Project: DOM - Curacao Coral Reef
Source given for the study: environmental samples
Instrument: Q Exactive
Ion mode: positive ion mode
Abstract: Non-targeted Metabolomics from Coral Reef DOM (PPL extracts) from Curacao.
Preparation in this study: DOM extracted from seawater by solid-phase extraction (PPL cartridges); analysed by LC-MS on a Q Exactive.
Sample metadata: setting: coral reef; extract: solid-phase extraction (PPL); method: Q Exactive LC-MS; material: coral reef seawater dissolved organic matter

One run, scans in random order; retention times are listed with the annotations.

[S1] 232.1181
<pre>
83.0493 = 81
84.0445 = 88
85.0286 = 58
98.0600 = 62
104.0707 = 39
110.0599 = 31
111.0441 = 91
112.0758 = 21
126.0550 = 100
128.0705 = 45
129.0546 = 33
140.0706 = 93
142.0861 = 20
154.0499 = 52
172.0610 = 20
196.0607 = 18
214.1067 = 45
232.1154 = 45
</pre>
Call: Composition C10H18NO5+; not identified further. Estimated probability 1.00. RT 1.3 min.

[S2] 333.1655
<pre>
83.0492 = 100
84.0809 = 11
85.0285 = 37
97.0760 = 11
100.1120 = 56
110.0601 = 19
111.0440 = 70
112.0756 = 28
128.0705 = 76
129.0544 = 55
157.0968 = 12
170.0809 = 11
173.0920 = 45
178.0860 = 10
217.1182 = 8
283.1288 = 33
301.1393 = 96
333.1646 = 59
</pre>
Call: Ion C14H25N2O7+, likely [M+H]+ of C14H24N2O7; structure open. Estimated probability 0.75. RT 1.3 min.

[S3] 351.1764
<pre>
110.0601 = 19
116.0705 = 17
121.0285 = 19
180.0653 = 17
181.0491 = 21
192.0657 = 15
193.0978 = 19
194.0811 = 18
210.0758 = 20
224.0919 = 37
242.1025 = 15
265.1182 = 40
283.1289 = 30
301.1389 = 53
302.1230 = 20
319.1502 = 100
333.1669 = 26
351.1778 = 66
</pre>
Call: Ion C14H27N2O8+, likely [2M+H]+ of C7H13NO4; structure open. This ion alone may not settle the call. Estimated probability 0.74. RT 1.0 min.

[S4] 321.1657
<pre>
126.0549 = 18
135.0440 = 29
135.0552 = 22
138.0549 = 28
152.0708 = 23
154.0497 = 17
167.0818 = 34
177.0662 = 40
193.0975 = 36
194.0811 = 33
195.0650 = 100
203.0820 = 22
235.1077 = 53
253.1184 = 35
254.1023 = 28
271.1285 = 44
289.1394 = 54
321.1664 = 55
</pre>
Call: Ion C13H25N2O7+, likely [M+H]+ of C13H24N2O7; structure open. Estimated probability 0.91. RT 1.5 min.

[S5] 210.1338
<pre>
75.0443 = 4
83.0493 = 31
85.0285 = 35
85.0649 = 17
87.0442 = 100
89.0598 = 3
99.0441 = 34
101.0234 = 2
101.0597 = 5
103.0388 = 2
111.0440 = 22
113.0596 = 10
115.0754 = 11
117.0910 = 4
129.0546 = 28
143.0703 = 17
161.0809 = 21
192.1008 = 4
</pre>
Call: Composition C8H20NO5+; not identified further. Estimated probability 1.00. RT 1.3 min.

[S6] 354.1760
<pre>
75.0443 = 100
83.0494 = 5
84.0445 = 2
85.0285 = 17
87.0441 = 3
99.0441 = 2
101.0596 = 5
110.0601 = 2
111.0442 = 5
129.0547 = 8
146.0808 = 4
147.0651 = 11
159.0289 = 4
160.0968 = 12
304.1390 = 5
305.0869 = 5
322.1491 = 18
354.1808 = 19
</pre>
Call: Ion C14H28NO9+, likely [M+H]+ of C14H27NO9; structure open. Estimated probability 0.97. RT 1.7 min.

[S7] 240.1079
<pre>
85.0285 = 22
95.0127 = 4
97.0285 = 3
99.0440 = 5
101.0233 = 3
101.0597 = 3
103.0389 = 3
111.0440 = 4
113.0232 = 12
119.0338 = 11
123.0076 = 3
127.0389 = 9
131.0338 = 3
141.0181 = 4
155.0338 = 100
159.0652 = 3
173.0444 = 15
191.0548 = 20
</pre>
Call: Ion C8H18NO7+, likely [M+NH4]+ of C8H14O7; structure open. Estimated probability 0.99. RT 1.0 min.

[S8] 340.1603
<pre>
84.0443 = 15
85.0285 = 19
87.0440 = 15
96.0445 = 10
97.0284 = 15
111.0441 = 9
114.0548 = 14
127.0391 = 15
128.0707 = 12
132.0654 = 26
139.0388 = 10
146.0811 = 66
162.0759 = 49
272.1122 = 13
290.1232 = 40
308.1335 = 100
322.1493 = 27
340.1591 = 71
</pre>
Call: Composition C13H26NO9+; not identified further. Estimated probability 0.99. RT 1.0 min.

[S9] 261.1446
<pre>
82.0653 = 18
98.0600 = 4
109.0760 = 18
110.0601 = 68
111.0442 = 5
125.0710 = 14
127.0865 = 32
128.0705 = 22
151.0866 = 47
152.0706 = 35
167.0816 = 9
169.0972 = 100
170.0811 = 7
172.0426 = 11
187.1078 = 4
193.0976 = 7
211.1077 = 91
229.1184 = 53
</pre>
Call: Ion C11H21N2O5+, likely [M+H]+ of C11H20N2O5; structure open. Estimated probability 0.98. RT 1.5 min.

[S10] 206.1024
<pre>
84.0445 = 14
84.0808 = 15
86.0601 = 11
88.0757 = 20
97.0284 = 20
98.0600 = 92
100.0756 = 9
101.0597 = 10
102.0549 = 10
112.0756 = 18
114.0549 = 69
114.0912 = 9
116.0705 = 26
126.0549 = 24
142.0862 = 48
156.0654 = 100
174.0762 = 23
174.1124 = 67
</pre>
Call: Ion C8H16NO5+, likely [M+H]+ of C8H15NO5; structure open. Estimated probability 0.96. RT 1.0 min.

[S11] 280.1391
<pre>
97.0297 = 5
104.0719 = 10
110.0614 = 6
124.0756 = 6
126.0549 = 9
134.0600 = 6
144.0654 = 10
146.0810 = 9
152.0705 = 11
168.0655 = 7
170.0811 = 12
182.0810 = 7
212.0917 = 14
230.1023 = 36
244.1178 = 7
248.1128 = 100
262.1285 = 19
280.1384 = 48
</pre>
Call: Ion C11H22NO7+, likely [M+H]+ of C11H21NO7; structure open. Likely class: Organooxygen compounds. Estimated probability 0.97. RT 0.9 min.

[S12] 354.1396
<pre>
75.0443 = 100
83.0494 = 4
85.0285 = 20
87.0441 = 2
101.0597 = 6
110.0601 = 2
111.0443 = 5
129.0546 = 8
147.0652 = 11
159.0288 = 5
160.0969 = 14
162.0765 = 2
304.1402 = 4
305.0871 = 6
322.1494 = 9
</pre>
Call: Composition C13H24NO10+; not identified further. Estimated probability 0.91. RT 1.6 min.

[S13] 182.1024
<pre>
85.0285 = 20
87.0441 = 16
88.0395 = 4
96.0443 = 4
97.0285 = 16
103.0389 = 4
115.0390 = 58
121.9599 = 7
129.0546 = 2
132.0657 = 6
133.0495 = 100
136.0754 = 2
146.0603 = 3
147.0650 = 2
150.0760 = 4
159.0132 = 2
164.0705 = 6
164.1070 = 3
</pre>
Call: Ion C6H16NO5+, likely [M+NH4]+ of C6H12O5; structure open. Estimated probability 0.97. RT 0.9 min.
Possible structures for C6H12O5 [M+NH4]+ (probability): 0.23 Methyl alpha-arabinofuranoside, COC1OC(CO)C(O)C1O; 0.21 COC1OCC(O)C(O)C1O; 0.03 2-(hydroxymethyl)-2-methoxyoxolane-3,4-diol, COC1(CO)OCC(O)C1O; 0.03 4-(hydroxymethyl)-2-methoxyoxolane-3,4-diol, COC1OCC(O)(CO)C1O (in silico); 0.50 not listed

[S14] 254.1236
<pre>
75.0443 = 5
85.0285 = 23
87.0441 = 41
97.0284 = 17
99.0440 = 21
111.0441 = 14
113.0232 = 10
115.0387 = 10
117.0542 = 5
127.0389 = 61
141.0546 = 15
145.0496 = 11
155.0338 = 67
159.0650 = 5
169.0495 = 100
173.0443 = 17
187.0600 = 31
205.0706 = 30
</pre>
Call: Ion C9H20NO7+, likely [M+NH4]+ of C9H16O7; structure open. Estimated probability 0.99. RT 1.3 min.

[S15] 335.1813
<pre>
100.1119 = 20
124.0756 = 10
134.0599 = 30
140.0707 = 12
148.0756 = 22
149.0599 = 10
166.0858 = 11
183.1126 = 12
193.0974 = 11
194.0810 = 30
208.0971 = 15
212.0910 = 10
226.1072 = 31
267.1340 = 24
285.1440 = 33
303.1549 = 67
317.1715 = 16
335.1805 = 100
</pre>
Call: Best ion formula, uncertain: C14H27N2O7+. This ion alone may not settle the call. Estimated probability 0.70. RT 1.3 min.

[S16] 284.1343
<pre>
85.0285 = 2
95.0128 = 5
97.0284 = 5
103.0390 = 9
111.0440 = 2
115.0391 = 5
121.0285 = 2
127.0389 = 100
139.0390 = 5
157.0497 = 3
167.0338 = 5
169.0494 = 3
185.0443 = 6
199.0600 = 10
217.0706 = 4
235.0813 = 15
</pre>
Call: Ion C10H22NO8+, likely [M+NH4]+ of C10H18O8; structure open. Estimated probability 0.99. RT 1.5 min.
Possible structures for C10H18O8 [M+NH4]+ (probability): 0.16 COC(=O)C1(OC)CC(O)C(O)C(C(O)CO)O1 (in silico); 0.04 COC1(C(=O)O)CC(O)CC(C(O)C(O)CO)O1; 0.80 not listed

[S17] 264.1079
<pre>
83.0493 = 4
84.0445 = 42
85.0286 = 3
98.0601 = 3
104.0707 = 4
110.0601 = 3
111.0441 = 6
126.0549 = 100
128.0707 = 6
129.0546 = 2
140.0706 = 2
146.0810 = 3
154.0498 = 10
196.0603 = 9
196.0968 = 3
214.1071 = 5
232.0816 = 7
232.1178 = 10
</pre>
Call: Ion C10H18NO7+, likely [M+H]+ of C10H17NO7; structure open. Estimated probability 0.90. RT 1.4 min.

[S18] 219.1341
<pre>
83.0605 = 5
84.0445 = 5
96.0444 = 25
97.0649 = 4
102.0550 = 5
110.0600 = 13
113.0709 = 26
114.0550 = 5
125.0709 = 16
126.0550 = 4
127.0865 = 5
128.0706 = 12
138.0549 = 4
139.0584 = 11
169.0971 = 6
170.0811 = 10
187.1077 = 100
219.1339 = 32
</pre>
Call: Composition C9H19N2O4+; not identified further. Estimated probability 1.00. RT 0.9 min.

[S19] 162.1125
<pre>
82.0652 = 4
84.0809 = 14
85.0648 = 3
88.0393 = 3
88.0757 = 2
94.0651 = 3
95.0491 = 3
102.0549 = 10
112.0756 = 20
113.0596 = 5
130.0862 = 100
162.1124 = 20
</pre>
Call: Composition C7H16NO3+; not identified further. Estimated probability 1.00. RT 0.9 min.

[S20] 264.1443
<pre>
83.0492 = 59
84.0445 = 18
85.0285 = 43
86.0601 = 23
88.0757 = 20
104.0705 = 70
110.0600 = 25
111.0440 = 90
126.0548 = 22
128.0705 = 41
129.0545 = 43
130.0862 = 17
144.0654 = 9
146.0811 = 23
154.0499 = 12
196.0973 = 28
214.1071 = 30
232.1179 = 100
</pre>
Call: Ion C11H22NO6+, likely [M+H]+ of C11H21NO6; structure open. Estimated probability 0.97. RT 1.3 min.

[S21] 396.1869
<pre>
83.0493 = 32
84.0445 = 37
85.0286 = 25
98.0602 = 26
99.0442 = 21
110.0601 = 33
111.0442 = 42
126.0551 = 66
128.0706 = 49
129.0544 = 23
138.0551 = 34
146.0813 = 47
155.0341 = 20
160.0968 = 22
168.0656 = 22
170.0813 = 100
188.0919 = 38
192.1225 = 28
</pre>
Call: Precursor ion composition C16H30NO10+; no structure assigned. RT 1.2 min.

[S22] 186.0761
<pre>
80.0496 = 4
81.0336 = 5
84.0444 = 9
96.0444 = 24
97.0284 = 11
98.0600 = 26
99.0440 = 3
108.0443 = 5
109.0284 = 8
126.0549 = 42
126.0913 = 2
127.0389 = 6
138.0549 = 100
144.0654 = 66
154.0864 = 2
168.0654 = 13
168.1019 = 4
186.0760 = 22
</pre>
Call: Composition C8H12NO4+; not identified further. May be an in-source fragment. Estimated probability 1.00. RT 0.9 min.

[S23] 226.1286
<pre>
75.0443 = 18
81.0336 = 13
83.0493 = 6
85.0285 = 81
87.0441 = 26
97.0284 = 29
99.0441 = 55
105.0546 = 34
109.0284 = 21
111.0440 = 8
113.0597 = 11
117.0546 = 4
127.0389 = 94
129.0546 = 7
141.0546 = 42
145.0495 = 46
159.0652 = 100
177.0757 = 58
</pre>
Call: Ion C8H20NO6+, likely [M+NH4]+ of C8H16O6; structure open. Estimated probability 1.00. RT 1.0 min.
